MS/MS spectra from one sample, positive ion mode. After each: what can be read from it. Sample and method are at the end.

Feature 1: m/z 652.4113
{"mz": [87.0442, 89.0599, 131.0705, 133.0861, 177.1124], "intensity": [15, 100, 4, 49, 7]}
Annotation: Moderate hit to HO-PEG14-OH, OCCOCCOCCOCCOCCOCCOCCOCCOCCOCCOCCOCCOCCOCCO; C28H58O15 as [M+NH4]+. The formula is firmer than the structure. Retention 13.2 min.
Peak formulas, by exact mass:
- m/z 87.0442 C4H7O2+
- m/z 89.0599 C4H9O2+
- m/z 131.0705 C6H11O3+
- m/z 133.0861 C6H13O3+
- m/z 177.1124 C8H17O4+

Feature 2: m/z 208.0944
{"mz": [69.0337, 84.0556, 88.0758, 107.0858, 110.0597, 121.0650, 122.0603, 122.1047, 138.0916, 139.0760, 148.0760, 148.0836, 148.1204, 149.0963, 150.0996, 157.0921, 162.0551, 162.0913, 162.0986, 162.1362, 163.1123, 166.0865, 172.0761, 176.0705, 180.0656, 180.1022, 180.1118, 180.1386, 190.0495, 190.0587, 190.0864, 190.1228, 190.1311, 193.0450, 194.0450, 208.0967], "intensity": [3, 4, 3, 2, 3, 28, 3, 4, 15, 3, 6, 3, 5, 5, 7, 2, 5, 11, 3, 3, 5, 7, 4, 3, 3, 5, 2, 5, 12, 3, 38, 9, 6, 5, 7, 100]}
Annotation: The ion is C11H14NO3+. (p = 0.91). Retention 13.2 min.
Peak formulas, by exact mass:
- m/z 69.0337 C4H5O+
- m/z 88.0758 C4H10NO+
- m/z 107.0858 C8H11+
- m/z 110.0597 C6H8NO+ (C5H6O2 lost)
- m/z 121.0650 C8H9O+ (C3H5NO2 lost)
- m/z 122.0603 C7H8NO+ (C4H6O2 lost)
- m/z 138.0916 C8H12NO+ (C3H2O2 lost)
- m/z 139.0760 C8H11O2+ (C3H3NO lost)
- m/z 148.0760 C9H10NO+ (C2H4O2 lost)
- m/z 149.0963 C10H13O+ (CHNO2 lost)
- m/z 162.0551 C9H8NO2+ (C2H6O lost)
- m/z 162.0913 C10H12NO+ (CH2O2 lost)
- m/z 166.0865 C9H12NO2+ (C2H2O lost)
- m/z 172.0761 C11H10NO+ (2 H2O lost)
- m/z 176.0705 C10H10NO2+ (CH4O lost)
- m/z 180.0656 C9H10NO3+ (C2H4 lost)
- m/z 180.1022 C10H14NO2+ (CO lost)
- m/z 190.0864 C11H12NO2+ (H2O lost)
- m/z 208.0967 C11H14NO3+ precursor

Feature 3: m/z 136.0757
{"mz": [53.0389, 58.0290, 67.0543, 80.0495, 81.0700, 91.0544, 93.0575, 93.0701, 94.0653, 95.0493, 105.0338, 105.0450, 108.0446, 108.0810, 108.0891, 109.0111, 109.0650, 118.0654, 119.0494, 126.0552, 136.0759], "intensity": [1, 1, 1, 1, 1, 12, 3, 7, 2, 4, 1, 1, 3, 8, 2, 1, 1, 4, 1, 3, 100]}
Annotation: The ion is C8H10NO+. (p = 1.00). Retention 13.2 min.
Peak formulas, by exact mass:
- m/z 53.0389 C4H5+ (C4H5NO lost)
- m/z 58.0290 C2H4NO+ (C6H6 lost)
- m/z 67.0543 C5H7+ (C3H3NO lost)
- m/z 80.0495 C5H6N+ (C3H4O lost)
- m/z 81.0700 C6H9+ (C2HNO lost)
- m/z 91.0544 C7H7+ (CH3NO lost)
- m/z 93.0701 C7H9+ (HNCO lost)
- m/z 94.0653 C6H8N+ (C2H2O lost)
- m/z 95.0493 C6H7O+ (C2H3N lost)
- m/z 105.0338 C7H5O+ (CH5N lost)
- m/z 108.0446 C6H6NO+ (C2H4 lost)
- m/z 108.0810 C7H10N+ (CO lost)
- m/z 109.0650 C7H9O+ (HCN lost)
- m/z 118.0654 C8H8N+ (H2O lost)
- m/z 119.0494 C8H7O+ (NH3 lost)
- m/z 136.0759 C8H10NO+ precursor

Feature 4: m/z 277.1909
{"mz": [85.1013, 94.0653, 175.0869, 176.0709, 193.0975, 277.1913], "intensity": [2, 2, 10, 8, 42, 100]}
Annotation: Likely formula C16H24N2O2 ([M+H]+, ion C16H25N2O2+). (p = 0.98). Retention 13.3 min.
Peak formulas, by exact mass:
- m/z 85.1013 C6H13+
- m/z 94.0653 C6H8N+
- m/z 175.0869 C10H11N2O+
- m/z 176.0709 C10H10NO2+
- m/z 193.0975 C10H13N2O2+ (C6H12 lost)
- m/z 277.1913 C16H25N2O2+ precursor

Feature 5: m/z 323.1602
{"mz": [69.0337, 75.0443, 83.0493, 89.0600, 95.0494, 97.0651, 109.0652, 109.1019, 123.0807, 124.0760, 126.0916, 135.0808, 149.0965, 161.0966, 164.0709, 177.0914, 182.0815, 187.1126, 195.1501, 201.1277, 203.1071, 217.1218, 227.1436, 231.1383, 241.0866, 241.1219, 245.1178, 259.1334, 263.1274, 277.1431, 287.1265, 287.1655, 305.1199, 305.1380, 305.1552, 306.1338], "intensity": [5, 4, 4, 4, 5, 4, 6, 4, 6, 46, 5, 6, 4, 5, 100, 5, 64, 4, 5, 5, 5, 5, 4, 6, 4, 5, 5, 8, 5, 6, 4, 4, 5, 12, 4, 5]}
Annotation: Tentative composition C16H23N2O5+. (p = 0.57). Retention 13.3 min.
Peak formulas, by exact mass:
- m/z 69.0337 C4H5O+
- m/z 75.0443 C3H7O2+
- m/z 83.0493 C5H7O+
- m/z 89.0600 C4H9O2+
- m/z 95.0494 C6H7O+
- m/z 97.0651 C6H9O+
- m/z 109.0652 C7H9O+
- m/z 123.0807 C8H11O+
- m/z 124.0760 C7H10NO+
- m/z 126.0916 C7H12NO+
- m/z 135.0808 C9H11O+
- m/z 161.0966 C11H13O+
- m/z 164.0709 C9H10NO2+
- m/z 177.0914 C11H13O2+
- m/z 182.0815 C9H12NO3+
- m/z 187.1126 C13H15O+
- m/z 195.1501 C11H19N2O+
- m/z 201.1277 C14H17O+
- m/z 203.1071 C13H15O2+
- m/z 217.1218 C14H17O2+
- m/z 231.1383 C15H19O2+ (CH4N2O3 lost)
- m/z 245.1178 C15H17O3+ (CH6N2O2 lost)
- m/z 263.1274 C15H19O4+ (CH4N2O lost)
- m/z 306.1338 C16H20NO5+ (NH3 lost)

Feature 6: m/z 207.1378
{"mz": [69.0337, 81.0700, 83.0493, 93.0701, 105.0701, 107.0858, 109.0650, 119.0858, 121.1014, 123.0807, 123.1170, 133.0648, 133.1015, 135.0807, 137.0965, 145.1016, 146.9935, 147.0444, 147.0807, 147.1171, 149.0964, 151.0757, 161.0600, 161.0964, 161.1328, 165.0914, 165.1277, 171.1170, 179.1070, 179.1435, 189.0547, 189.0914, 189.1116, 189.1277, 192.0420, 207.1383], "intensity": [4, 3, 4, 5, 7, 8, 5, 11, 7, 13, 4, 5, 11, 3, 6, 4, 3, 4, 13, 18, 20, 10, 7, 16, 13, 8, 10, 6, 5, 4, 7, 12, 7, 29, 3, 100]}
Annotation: The ion is C13H19O2+. (p = 1.00). Retention 13.3 min.
Peak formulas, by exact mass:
- m/z 69.0337 C4H5O+
- m/z 81.0700 C6H9+
- m/z 83.0493 C5H7O+
- m/z 93.0701 C7H9+
- m/z 105.0701 C8H9+
- m/z 107.0858 C8H11+
- m/z 109.0650 C7H9O+ (C6H10O lost)
- m/z 119.0858 C9H11+ (C4H8O2 lost)
- m/z 121.1014 C9H13+ (C4H6O2 lost)
- m/z 123.0807 C8H11O+ (C5H8O lost)
- m/z 123.1170 C9H15+ (C4H4O2 lost)
- m/z 133.0648 C9H9O+ (C4H10O lost)
- m/z 133.1015 C10H13+ (C3H6O2 lost)
- m/z 135.0807 C9H11O+ (C4H8O lost)
- m/z 137.0965 C9H13O+ (C4H6O lost)
- m/z 145.1016 C11H13+ (C2H6O2 lost)
- m/z 147.0807 C10H11O+ (C3H8O lost)
- m/z 147.1171 C11H15+ (C2H4O2 lost)
- m/z 149.0964 C10H13O+ (C3H6O lost)
- m/z 151.0757 C9H11O2+ (C4H8 lost)
- m/z 161.0964 C11H13O+ (C2H6O lost)
- m/z 161.1328 C12H17+ (CH2O2 lost)
- m/z 165.0914 C10H13O2+ (C3H6 lost)
- m/z 165.1277 C11H17O+ (C2H2O lost)
- m/z 171.1170 C13H15+ (2 H2O lost)
- m/z 179.1070 C11H15O2+ (C2H4 lost)
- m/z 179.1435 C12H19O+ (CO lost)
- m/z 189.1277 C13H17O+ (H2O lost)
- m/z 207.1383 C13H19O2+ precursor

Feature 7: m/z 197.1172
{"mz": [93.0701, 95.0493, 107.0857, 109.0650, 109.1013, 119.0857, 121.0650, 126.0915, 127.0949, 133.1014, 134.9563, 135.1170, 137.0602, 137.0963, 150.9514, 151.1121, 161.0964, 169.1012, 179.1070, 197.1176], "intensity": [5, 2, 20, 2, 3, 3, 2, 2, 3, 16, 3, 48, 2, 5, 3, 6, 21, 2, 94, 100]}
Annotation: [M+H]+ of Loliolide (C11H16O3); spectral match. CC1(C)CC(O)CC2(C)OC(=O)C=C12 No standard was run, so an isomer is possible. Retention 13.4 min.
Peak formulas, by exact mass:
- m/z 93.0701 C7H9+
- m/z 95.0493 C6H7O+
- m/z 107.0857 C8H11+ (C3H6O3 lost)
- m/z 109.0650 C7H9O+ (C4H8O2 lost)
- m/z 109.1013 C8H13+ (C3H4O3 lost)
- m/z 119.0857 C9H11+ (C2H6O3 lost)
- m/z 121.0650 C8H9O+ (C3H8O2 lost)
- m/z 133.1014 C10H13+ (CH2O2 + H2O lost)
- m/z 135.1170 C10H15+ (CH2O3 lost)
- m/z 137.0602 C8H9O2+ (C3H8O lost)
- m/z 137.0963 C9H13O+ (C2H4O2 lost)
- m/z 151.1121 C10H15O+ (CH2O2 lost)
- m/z 161.0964 C11H13O+ (2 H2O lost)
- m/z 179.1070 C11H15O2+ (H2O lost)
- m/z 197.1176 C11H17O3+ precursor

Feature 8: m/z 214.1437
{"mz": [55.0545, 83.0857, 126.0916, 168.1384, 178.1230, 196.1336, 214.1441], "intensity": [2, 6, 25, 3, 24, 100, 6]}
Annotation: The ion is C11H20NO3+. (p = 1.00). Retention 13.4 min.
Peak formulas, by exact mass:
- m/z 83.0857 C6H11+
- m/z 126.0916 C7H12NO+ (C4H8O2 lost)
- m/z 178.1230 C11H16NO+ (2 H2O lost)
- m/z 196.1336 C11H18NO2+ (H2O lost)
- m/z 214.1441 C11H20NO3+ precursor

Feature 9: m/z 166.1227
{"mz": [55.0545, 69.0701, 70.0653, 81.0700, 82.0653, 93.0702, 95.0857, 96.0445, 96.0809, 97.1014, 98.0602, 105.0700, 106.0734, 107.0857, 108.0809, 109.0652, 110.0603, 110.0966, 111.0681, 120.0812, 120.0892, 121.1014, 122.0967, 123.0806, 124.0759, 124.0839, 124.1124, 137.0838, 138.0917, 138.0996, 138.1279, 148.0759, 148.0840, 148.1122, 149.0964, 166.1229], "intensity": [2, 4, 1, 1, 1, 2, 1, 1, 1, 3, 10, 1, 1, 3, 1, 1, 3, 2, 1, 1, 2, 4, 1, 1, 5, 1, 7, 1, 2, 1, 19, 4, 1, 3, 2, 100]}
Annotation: The ion is C10H16NO+. (p = 0.96). Retention 13.4 min.
Peak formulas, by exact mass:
- m/z 55.0545 C4H7+
- m/z 69.0701 C5H9+ (C5H7NO lost)
- m/z 81.0700 C6H9+ (C4H7NO lost)
- m/z 93.0702 C7H9+ (C3H7NO lost)
- m/z 95.0857 C7H11+ (C3H5NO lost)
- m/z 96.0445 C5H6NO+ (C5H10 lost)
- m/z 96.0809 C6H10N+ (C4H6O lost)
- m/z 97.1014 C7H13+ (C3H3NO lost)
- m/z 98.0602 C5H8NO+ (C5H8 lost)
- m/z 107.0857 C8H11+ (C2H5NO lost)
- m/z 108.0809 C7H10N+ (C3H6O lost)
- m/z 110.0603 C6H8NO+ (C4H8 lost)
- m/z 110.0966 C7H12N+ (C3H4O lost)
- m/z 120.0812 C8H10N+ (C2H6O lost)
- m/z 121.1014 C9H13+ (CH3NO lost)
- m/z 124.0759 C7H10NO+ (C3H6 lost)
- m/z 124.1124 C8H14N+ (C2H2O lost)
- m/z 138.0917 C8H12NO+ (C2H4 lost)
- m/z 138.1279 C9H16N+ (CO lost)
- m/z 148.1122 C10H14N+ (H2O lost)
- m/z 149.0964 C10H13O+ (NH3 lost)
- m/z 166.1229 C10H16NO+ precursor

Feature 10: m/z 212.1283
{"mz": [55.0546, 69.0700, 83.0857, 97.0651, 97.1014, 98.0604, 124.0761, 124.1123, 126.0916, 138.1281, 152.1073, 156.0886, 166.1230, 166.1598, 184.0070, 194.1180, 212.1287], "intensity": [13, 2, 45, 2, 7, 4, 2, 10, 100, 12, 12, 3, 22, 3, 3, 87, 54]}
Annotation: Likely formula C11H17NO3 ([M+H]+, ion C11H18NO3+). (p = 0.85). Retention 13.4 min.
Peak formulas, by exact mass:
- m/z 55.0546 C4H7+
- m/z 83.0857 C6H11+
- m/z 97.1014 C7H13+
- m/z 98.0604 C5H8NO+
- m/z 124.1123 C8H14N+ (C3H4O3 lost)
- m/z 126.0916 C7H12NO+ (C4H6O2 lost)
- m/z 138.1281 C9H16N+ (C2H2O3 lost)
- m/z 152.1073 C9H14NO+ (C2H4O2 lost)
- m/z 166.1230 C10H16NO+ (CH2O2 lost)
- m/z 194.1180 C11H16NO2+ (H2O lost)
- m/z 212.1287 C11H18NO3+ precursor

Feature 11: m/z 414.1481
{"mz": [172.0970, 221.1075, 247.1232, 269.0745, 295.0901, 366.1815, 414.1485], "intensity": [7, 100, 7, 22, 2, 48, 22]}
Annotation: Likely formula C21H23N3O4S ([M+H]+, ion C21H24N3O4S+). Class: Benzothiazepines. (p = 0.98). Retention 13.4 min.
Peak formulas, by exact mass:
- m/z 172.0970 C8H14NO3+
- m/z 221.1075 C15H13N2+
- m/z 247.1232 C17H15N2+
- m/z 269.0745 C15H13N2OS+
- m/z 366.1815 C21H24N3O3+ (OS lost)
- m/z 414.1485 C21H24N3O4S+ precursor
Chance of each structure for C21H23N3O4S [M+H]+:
- O=C(O)COCCN1CCN(C2=Nc3ccccc3S(=O)c3ccccc32)CC1 (in silico), p=0.20
- something else, p=0.80

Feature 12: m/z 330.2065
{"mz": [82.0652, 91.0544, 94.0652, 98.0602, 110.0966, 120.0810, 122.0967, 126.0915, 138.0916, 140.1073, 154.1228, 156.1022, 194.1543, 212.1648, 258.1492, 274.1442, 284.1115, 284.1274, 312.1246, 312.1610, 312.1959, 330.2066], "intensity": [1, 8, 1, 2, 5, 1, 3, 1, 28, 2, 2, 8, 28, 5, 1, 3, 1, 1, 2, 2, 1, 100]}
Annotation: Likely formula C20H28NO3 ([M]+, ion C20H28NO3+). (p = 0.72). Retention 13.4 min.
Peak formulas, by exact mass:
- m/z 91.0544 C7H7+
- m/z 98.0602 C5H8NO+
- m/z 110.0966 C7H12N+
- m/z 122.0967 C8H12N+
- m/z 138.0916 C8H12NO+
- m/z 140.1073 C8H14NO+
- m/z 154.1228 C9H16NO+
- m/z 156.1022 C8H14NO2+
- m/z 194.1543 C12H20NO+
- m/z 212.1648 C12H22NO2+
- m/z 274.1442 C16H20NO3+ (C4H8 lost)
- m/z 312.1959 C20H26NO2+ (H2O lost)
- m/z 330.2066 C20H28NO3+ precursor
Chance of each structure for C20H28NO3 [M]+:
- CCCC[N+]1(C)C2CC(OC(=O)Cc3ccccc3)CC1C1OC12, p=0.10
- CC(C)C[N+]1(C)C2CC(OC(=O)Cc3ccccc3)CC1C1OC12 (in silico), p=0.06
- something else, p=0.84

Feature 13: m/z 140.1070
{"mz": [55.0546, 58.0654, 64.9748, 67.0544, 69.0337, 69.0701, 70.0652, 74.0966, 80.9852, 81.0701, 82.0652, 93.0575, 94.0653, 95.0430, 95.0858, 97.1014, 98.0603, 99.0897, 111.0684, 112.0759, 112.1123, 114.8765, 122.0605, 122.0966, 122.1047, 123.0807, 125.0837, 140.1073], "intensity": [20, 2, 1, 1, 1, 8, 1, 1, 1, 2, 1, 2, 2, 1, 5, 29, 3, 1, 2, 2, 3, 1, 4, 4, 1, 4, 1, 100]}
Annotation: The ion is C8H14NO+. (p = 1.00). Retention 13.4 min.
Peak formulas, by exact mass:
- m/z 55.0546 C4H7+ (C4H7NO lost)
- m/z 58.0654 C3H8N+ (C5H6O lost)
- m/z 69.0701 C5H9+ (C3H5NO lost)
- m/z 81.0701 C6H9+ (C2H5NO lost)
- m/z 94.0653 C6H8N+ (C2H6O lost)
- m/z 95.0858 C7H11+ (CH3NO lost)
- m/z 97.1014 C7H13+ (HNCO lost)
- m/z 98.0603 C5H8NO+ (C3H6 lost)
- m/z 112.0759 C6H10NO+ (C2H4 lost)
- m/z 112.1123 C7H14N+ (CO lost)
- m/z 122.0966 C8H12N+ (H2O lost)
- m/z 123.0807 C8H11O+ (NH3 lost)
- m/z 140.1073 C8H14NO+ precursor

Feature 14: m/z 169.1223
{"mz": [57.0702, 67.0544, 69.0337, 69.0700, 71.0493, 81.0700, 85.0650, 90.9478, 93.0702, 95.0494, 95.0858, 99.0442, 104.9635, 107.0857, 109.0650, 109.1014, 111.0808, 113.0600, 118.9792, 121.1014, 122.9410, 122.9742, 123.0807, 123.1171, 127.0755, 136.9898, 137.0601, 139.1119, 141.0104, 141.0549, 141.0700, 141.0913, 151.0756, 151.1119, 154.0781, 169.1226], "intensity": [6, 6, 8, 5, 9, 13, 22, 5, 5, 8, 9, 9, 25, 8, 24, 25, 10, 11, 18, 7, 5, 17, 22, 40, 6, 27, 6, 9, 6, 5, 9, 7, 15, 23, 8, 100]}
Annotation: The ion is C10H17O2+. (p = 1.00). Retention 13.5 min.
Peak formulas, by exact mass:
- m/z 57.0702 C4H9+
- m/z 67.0544 C5H7+
- m/z 69.0337 C4H5O+
- m/z 69.0700 C5H9+
- m/z 71.0493 C4H7O+ (C6H10O lost)
- m/z 81.0700 C6H9+ (C4H8O2 lost)
- m/z 85.0650 C5H9O+ (C5H8O lost)
- m/z 93.0702 C7H9+ (C3H8O2 lost)
- m/z 95.0494 C6H7O+ (C4H10O lost)
- m/z 95.0858 C7H11+ (C3H6O2 lost)
- m/z 99.0442 C5H7O2+ (C5H10 lost)
- m/z 107.0857 C8H11+ (C2H6O2 lost)
- m/z 109.0650 C7H9O+ (C3H8O lost)
- m/z 109.1014 C8H13+ (C2H4O2 lost)
- m/z 111.0808 C7H11O+ (C3H6O lost)
- m/z 113.0600 C6H9O2+ (C4H8 lost)
- m/z 121.1014 C9H13+ (CH4O2 lost)
- m/z 123.0807 C8H11O+ (C2H6O lost)
- m/z 123.1171 C9H15+ (CH2O2 lost)
- m/z 127.0755 C7H11O2+ (C3H6 lost)
- m/z 139.1119 C9H15O+ (CH2O lost)
- m/z 141.0913 C8H13O2+ (C2H4 lost)
- m/z 151.1119 C10H15O+ (H2O lost)
- m/z 169.1226 C10H17O2+ precursor

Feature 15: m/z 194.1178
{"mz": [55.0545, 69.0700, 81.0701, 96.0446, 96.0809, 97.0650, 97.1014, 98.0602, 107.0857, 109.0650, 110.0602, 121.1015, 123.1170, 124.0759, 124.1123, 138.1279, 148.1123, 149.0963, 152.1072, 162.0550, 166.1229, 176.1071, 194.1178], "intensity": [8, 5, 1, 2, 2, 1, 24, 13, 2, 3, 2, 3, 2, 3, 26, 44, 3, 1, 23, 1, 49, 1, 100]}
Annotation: The ion is C11H16NO2+. (p = 0.92). Retention 13.5 min.
Peak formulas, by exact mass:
- m/z 55.0545 C4H7+
- m/z 69.0700 C5H9+
- m/z 97.1014 C7H13+ (C4H3NO2 lost)
- m/z 98.0602 C5H8NO+ (C6H8O lost)
- m/z 107.0857 C8H11+ (C3H5NO2 lost)
- m/z 109.0650 C7H9O+ (C4H7NO lost)
- m/z 110.0602 C6H8NO+ (C5H8O lost)
- m/z 121.1015 C9H13+ (C2H3NO2 lost)
- m/z 123.1170 C9H15+ (C2HNO2 lost)
- m/z 124.0759 C7H10NO+ (C4H6O lost)
- m/z 124.1123 C8H14N+ (C3H2O2 lost)
- m/z 138.1279 C9H16N+ (C2O2 lost)
- m/z 148.1123 C10H14N+ (CH2O2 lost)
- m/z 152.1072 C9H14NO+ (C2H2O lost)
- m/z 166.1229 C10H16NO+ (CO lost)
- m/z 194.1178 C11H16NO2+ precursor

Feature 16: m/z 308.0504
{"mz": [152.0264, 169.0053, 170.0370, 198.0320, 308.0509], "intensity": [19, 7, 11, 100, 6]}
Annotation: Clopidogrel carboxylic acid, O=C(O)C(c1ccccc1Cl)N1CCc2sccc2C1; C15H14ClNO2S, [M+H]+. No standard was run. Class: Carboxylic acids and derivatives. (p = 0.99). Retention 13.5 min.
Peak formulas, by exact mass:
- m/z 152.0264 C8H7ClN+
- m/z 169.0053 C8H6ClO2+
- m/z 170.0370 C8H9ClNO+
- m/z 198.0320 C9H9ClNO2+
- m/z 308.0509 C15H15ClNO2S+ precursor
Chance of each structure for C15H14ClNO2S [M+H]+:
- Clopidogrel carboxylic acid, O=C(O)C(c1ccccc1Cl)N1CCc2sccc2C1, p=0.99
- something else, p=0.01

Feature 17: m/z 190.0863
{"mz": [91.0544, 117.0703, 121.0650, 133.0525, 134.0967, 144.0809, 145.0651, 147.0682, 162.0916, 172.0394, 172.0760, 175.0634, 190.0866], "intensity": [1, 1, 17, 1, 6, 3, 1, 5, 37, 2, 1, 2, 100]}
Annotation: The ion is C11H12NO2+. (p = 1.00). Retention 13.5 min.
Peak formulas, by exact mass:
- m/z 121.0650 C8H9O+ (C3H3NO lost)
- m/z 134.0967 C9H12N+ (C2O2 lost)
- m/z 144.0809 C10H10N+ (CH2O2 lost)
- m/z 147.0682 C9H9NO+•
- m/z 162.0916 C10H12NO+ (CO lost)
- m/z 190.0866 C11H12NO2+ precursor

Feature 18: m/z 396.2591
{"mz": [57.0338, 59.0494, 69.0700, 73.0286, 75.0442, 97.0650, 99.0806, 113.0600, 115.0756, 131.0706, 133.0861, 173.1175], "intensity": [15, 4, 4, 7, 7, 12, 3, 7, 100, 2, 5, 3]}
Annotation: Likely formula C18H34O8 ([M+NH4]+, ion C18H38NO8+). (p = 0.93). Retention 13.6 min.
Peak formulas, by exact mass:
- m/z 57.0338 C3H5O+
- m/z 59.0494 C3H7O+
- m/z 69.0700 C5H9+
- m/z 73.0286 C3H5O2+
- m/z 75.0442 C3H7O2+
- m/z 97.0650 C6H9O+
- m/z 113.0600 C6H9O2+
- m/z 115.0756 C6H11O2+
- m/z 133.0861 C6H13O3+

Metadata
Acquired on: Q Exactive HF
Study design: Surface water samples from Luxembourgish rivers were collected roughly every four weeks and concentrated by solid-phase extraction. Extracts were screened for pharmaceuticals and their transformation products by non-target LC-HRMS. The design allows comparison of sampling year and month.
Method: LC-HRMS Q Exactive HF, positive mode
Setting: river, Luxembourg monitoring
Material: river surface water
Extract: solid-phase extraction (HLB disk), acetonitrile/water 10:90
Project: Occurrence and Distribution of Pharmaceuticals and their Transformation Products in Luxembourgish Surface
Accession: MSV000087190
